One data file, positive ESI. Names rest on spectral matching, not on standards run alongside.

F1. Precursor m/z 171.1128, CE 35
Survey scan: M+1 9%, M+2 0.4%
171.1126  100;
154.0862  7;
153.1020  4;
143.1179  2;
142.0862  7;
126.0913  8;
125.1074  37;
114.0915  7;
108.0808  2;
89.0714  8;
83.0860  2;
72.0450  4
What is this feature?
Composition C8H15N2O2+; not identified further. Retention 27.7 min.
Assigned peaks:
171.1126 C8H15N2O2+ precursor
154.0862 C8H12NO2+ (loss of NH3)
153.1020 C8H13N2O+ (loss of H2O)
143.1179 C7H15N2O+ (loss of CO)
142.0862 C7H12NO2+ (loss of CH3N)
126.0913 C7H12NO+ (loss of CH3NO)
125.1074 C7H13N2+ (loss of CH2O2)
114.0915 C6H12NO+ (loss of C2H3NO)
108.0808 C7H10N+ (loss of CH5NO2)
89.0714 C3H9N2O+ (loss of C5H6O)
83.0860 C6H11+ (loss of C2H4N2O2)
72.0450 C3H6NO+ (loss of C5H9NO)

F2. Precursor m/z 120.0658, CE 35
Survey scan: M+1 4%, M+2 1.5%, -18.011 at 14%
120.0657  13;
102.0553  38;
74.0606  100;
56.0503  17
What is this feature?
C4H10NO3+; most likely C4H9NO3 as [M+H]+. No structure assigned. Likely class: Carboxylic acids and derivatives. Retention 27.3 min.
Assigned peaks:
120.0657 C4H10NO3+ precursor
102.0553 C4H8NO2+ (loss of H2O)
74.0606 C3H8NO+ (loss of CH2O2)
56.0503 C3H6N+ (loss of CH2O2 + H2O)

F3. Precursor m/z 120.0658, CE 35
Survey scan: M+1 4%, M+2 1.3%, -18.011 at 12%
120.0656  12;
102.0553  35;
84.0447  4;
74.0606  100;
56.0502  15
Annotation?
C4H10NO3+; most likely C4H9NO3 as [M+H]+. No structure assigned. Retention 26.9 min.
Assigned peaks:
120.0656 C4H10NO3+ precursor
102.0553 C4H8NO2+ (loss of H2O)
84.0447 C4H6NO+ (loss of 2 H2O)
74.0606 C3H8NO+ (loss of CH2O2)
56.0502 C3H6N+ (loss of CH2O2 + H2O)

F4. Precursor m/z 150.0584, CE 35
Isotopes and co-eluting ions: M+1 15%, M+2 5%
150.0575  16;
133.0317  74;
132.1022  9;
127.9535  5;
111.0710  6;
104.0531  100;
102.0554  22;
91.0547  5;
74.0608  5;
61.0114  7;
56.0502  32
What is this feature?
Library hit: Methionine; C5H11NO2S; [M+H]+; OC(=O)C(N)CCSC. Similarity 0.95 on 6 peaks. Retention 27.5 min.
Assigned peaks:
150.0575 C5H12NO2S+ precursor
133.0317 C5H9O2S+ (loss of NH3)
104.0531 C4H10NS+ (loss of CH2O2)
102.0554 C4H8NO2+ (loss of CH4S)
74.0608 C3H8NO+ (loss of C2H4OS)
61.0114 C2H5S+ (loss of C3H7NO2)
56.0502 C3H6N+ (loss of C2H6O2S)

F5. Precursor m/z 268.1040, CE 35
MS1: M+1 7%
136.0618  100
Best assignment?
Composition C10H14N5O4+; not identified further. Retention 26.8 min.
Assigned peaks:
136.0618 C5H6N5+
Candidates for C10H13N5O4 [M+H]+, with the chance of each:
Adenosine, Nc1ncnc2c1ncn2C1OC(CO)C(O)C1O 0.27
2-(hydroxymethyl)-5-(2-imino-1H-purin-9-yl)oxolane-3,4-diol, N=c1nc2c(c[nH]1)ncn2C1OC(CO)C(O)C1O 0.05
something else 0.68

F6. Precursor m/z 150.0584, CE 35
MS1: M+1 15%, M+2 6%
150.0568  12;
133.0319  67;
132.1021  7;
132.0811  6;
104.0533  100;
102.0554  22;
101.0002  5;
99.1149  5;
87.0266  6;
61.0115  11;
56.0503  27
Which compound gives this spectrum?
Level 2: Methionine | C5H11NO2S | [M+H]+ | CSCCC(N)C(=O)O. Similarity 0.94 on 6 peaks. Retention 27.9 min.
Assigned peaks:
150.0568 C5H12NO2S+ precursor
133.0319 C5H9O2S+ (loss of NH3)
104.0533 C4H10NS+ (loss of CH2O2)
102.0554 C4H8NO2+ (loss of CH4S)
87.0266 C4H7S+ (loss of CH5NO2)
61.0115 C2H5S+ (loss of C3H7NO2)
56.0503 C3H6N+ (loss of C2H6O2S)

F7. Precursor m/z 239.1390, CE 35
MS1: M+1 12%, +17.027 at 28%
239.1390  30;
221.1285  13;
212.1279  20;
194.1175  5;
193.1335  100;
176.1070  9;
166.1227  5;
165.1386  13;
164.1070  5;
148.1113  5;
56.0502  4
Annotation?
Composition C12H19N2O3+; not identified further. Retention 27.0 min.
Assigned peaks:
239.1390 C12H19N2O3+ precursor
221.1285 C12H17N2O2+ (loss of H2O)
212.1279 C11H18NO3+ (loss of HCN)
194.1175 C11H16NO2+ (loss of CH3NO)
193.1335 C11H17N2O+ (loss of CH2O2)
176.1070 C11H14NO+ (loss of CH5NO2)
166.1227 C10H16NO+ (loss of C2H3NO2)
165.1386 C10H17N2+ (loss of C2H2O3)
164.1070 C10H14NO+ (loss of C2H5NO2)
148.1113 C10H14N+ (loss of C2H5NO3)
56.0502 C3H6N+
Candidates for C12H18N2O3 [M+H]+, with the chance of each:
O=C(O)C1C2CNCC(C2)C2CCCC(=O)N21 0.04
2-amino-6-(2-formyl-5-methylpyrrol-1-yl)hexanoic acid, Cc1ccc(C=O)n1CCCCC(N)C(=O)O (in silico) 0.04
O=C(O)C1CC2(CN1)CC1(CCCC1)NC2=O 0.03
something else 0.89

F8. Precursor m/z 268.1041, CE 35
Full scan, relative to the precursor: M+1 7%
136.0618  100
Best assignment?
Best ion formula, uncertain: C10H14N5O4+. Retention 28.0 min.
Assigned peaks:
136.0618 C5H6N5+
Candidates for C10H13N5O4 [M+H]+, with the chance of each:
2-(hydroxymethyl)-5-(2-imino-1H-purin-9-yl)oxolane-3,4-diol, N=c1nc2c(c[nH]1)ncn2C1OC(CO)C(O)C1O 0.11
Adenosine, Nc1ncnc2c1ncn2C1OC(CO)C(O)C1O 0.07
Nc1nncc2c1ncn2C1OC(CO)C(O)C1O 0.04
something else 0.78

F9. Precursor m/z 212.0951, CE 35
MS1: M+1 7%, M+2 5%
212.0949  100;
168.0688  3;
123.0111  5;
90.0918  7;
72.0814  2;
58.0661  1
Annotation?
Composition C7H18NO4S+; not identified further. Likely class: Organic sulfonic acids and derivatives. Retention 27.0 min.
Assigned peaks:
212.0949 C7H18NO4S+ precursor
168.0688 C5H14NO3S+ (loss of C2H4O)
123.0111 C3H7O3S+ (loss of C4H11NO)
90.0918 C4H12NO+
72.0814 C4H10N+
58.0661 C3H8N+

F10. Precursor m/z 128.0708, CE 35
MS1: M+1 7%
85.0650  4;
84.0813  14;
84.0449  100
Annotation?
Composition C6H10NO2+; not identified further. Retention 27.3 min.
Assigned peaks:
85.0650 C5H9O+ (loss of HNCO)
84.0813 C5H10N+ (loss of CO2)
84.0449 C4H6NO+ (loss of C2H4O)

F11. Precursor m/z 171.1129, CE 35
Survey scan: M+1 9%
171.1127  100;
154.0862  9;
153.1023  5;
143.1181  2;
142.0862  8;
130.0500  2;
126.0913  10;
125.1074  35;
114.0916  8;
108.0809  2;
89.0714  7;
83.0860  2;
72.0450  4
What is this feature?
Composition C8H15N2O2+; not identified further. Retention 26.8 min.
Assigned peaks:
171.1127 C8H15N2O2+ precursor
154.0862 C8H12NO2+ (loss of NH3)
153.1023 C8H13N2O+ (loss of H2O)
143.1181 C7H15N2O+ (loss of CO)
142.0862 C7H12NO2+ (loss of CH3N)
126.0913 C7H12NO+ (loss of CH3NO)
125.1074 C7H13N2+ (loss of CH2O2)
114.0916 C6H12NO+ (loss of C2H3NO)
108.0809 C7H10N+ (loss of CH5NO2)
89.0714 C3H9N2O+ (loss of C5H6O)
83.0860 C6H11+ (loss of C2H4N2O2)
72.0450 C3H6NO+ (loss of C5H9NO)

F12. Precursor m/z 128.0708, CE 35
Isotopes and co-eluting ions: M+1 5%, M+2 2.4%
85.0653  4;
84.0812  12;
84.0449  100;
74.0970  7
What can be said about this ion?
Composition C6H10NO2+; not identified further. Retention 27.6 min.
Assigned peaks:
85.0653 C5H9O+ (loss of HNCO)
84.0812 C5H10N+ (loss of CO2)
84.0449 C4H6NO+ (loss of C2H4O)

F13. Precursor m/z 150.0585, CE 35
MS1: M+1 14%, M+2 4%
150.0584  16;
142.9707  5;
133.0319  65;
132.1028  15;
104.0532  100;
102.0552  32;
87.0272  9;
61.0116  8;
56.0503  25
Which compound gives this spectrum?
[M+H]+, C5H11NO2S, CSCCC(N)C(=O)O, Methionine [level 2]. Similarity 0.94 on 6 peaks. Retention 26.8 min.
Assigned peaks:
150.0584 C5H12NO2S+ precursor
133.0319 C5H9O2S+ (loss of NH3)
104.0532 C4H10NS+ (loss of CH2O2)
102.0552 C4H8NO2+ (loss of CH4S)
87.0272 C4H7S+ (loss of CH5NO2)
61.0116 C2H5S+ (loss of C3H7NO2)
56.0503 C3H6N+ (loss of C2H6O2S)

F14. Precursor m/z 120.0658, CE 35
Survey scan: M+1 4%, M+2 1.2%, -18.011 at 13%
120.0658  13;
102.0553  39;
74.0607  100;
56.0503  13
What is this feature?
C4H10NO3+; most likely C4H9NO3 as [M+H]+. No structure assigned. Likely class: Carboxylic acids and derivatives. Retention 27.7 min.
Assigned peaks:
120.0658 C4H10NO3+ precursor
102.0553 C4H8NO2+ (loss of H2O)
74.0607 C3H8NO+ (loss of CH2O2)
56.0503 C3H6N+ (loss of CH2O2 + H2O)

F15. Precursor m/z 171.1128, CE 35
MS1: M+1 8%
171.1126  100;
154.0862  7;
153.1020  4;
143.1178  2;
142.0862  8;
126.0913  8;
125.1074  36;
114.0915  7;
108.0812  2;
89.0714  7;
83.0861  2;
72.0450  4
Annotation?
Composition C8H15N2O2+; not identified further. Retention 27.3 min.
Assigned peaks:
171.1126 C8H15N2O2+ precursor
154.0862 C8H12NO2+ (loss of NH3)
153.1020 C8H13N2O+ (loss of H2O)
143.1178 C7H15N2O+ (loss of CO)
142.0862 C7H12NO2+ (loss of CH3N)
126.0913 C7H12NO+ (loss of CH3NO)
125.1074 C7H13N2+ (loss of CH2O2)
114.0915 C6H12NO+ (loss of C2H3NO)
108.0812 C7H10N+ (loss of CH5NO2)
89.0714 C3H9N2O+ (loss of C5H6O)
83.0861 C6H11+ (loss of C2H4N2O2)
72.0450 C3H6NO+ (loss of C5H9NO)

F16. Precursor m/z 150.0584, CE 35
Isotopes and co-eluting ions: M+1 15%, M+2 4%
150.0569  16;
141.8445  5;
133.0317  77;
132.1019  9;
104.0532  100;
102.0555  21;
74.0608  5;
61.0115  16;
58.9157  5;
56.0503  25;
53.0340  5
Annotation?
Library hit: Methionine; C5H11NO2S; [M+H]+; CSCCC(N)C(=O)O. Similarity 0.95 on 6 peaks. Retention 27.2 min.
Assigned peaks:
150.0569 C5H12NO2S+ precursor
133.0317 C5H9O2S+ (loss of NH3)
104.0532 C4H10NS+ (loss of CH2O2)
102.0555 C4H8NO2+ (loss of CH4S)
74.0608 C3H8NO+ (loss of C2H4OS)
61.0115 C2H5S+ (loss of C3H7NO2)
56.0503 C3H6N+ (loss of C2H6O2S)

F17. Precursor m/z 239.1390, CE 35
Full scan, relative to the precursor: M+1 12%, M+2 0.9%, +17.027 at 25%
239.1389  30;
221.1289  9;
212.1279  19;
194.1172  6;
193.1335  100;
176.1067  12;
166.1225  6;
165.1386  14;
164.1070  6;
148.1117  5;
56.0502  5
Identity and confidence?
Composition C12H19N2O3+; not identified further. Retention 27.5 min.
Assigned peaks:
239.1389 C12H19N2O3+ precursor
221.1289 C12H17N2O2+ (loss of H2O)
212.1279 C11H18NO3+ (loss of HCN)
194.1172 C11H16NO2+ (loss of CH3NO)
193.1335 C11H17N2O+ (loss of CH2O2)
176.1067 C11H14NO+ (loss of CH5NO2)
166.1225 C10H16NO+ (loss of C2H3NO2)
165.1386 C10H17N2+ (loss of C2H2O3)
164.1070 C10H14NO+ (loss of C2H5NO2)
148.1117 C10H14N+ (loss of C2H5NO3)
56.0502 C3H6N+
Candidates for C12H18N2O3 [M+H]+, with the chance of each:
O=C(O)C1C2CNCC(C2)C2CCCC(=O)N21 0.04
2-amino-6-(2-formyl-5-methylpyrrol-1-yl)hexanoic acid, Cc1ccc(C=O)n1CCCCC(N)C(=O)O (in silico) 0.04
O=C(O)C1CC2(CN1)CC1(CCCC1)NC2=O 0.03
something else 0.89

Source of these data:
Organism or sample type: Saccharomyces cerevisiae
Acquired on: Thermo Q Exactive Orbitrap
Genotype: histone H3 H113N mutant
Extract: 80% methanol
Material: yeast cells
Medium: yeast Synthetic Complete Medium
Data set: A pathogenic role for histone H3 copper reductase activity in a yeast model of Friedreich’s Ataxia
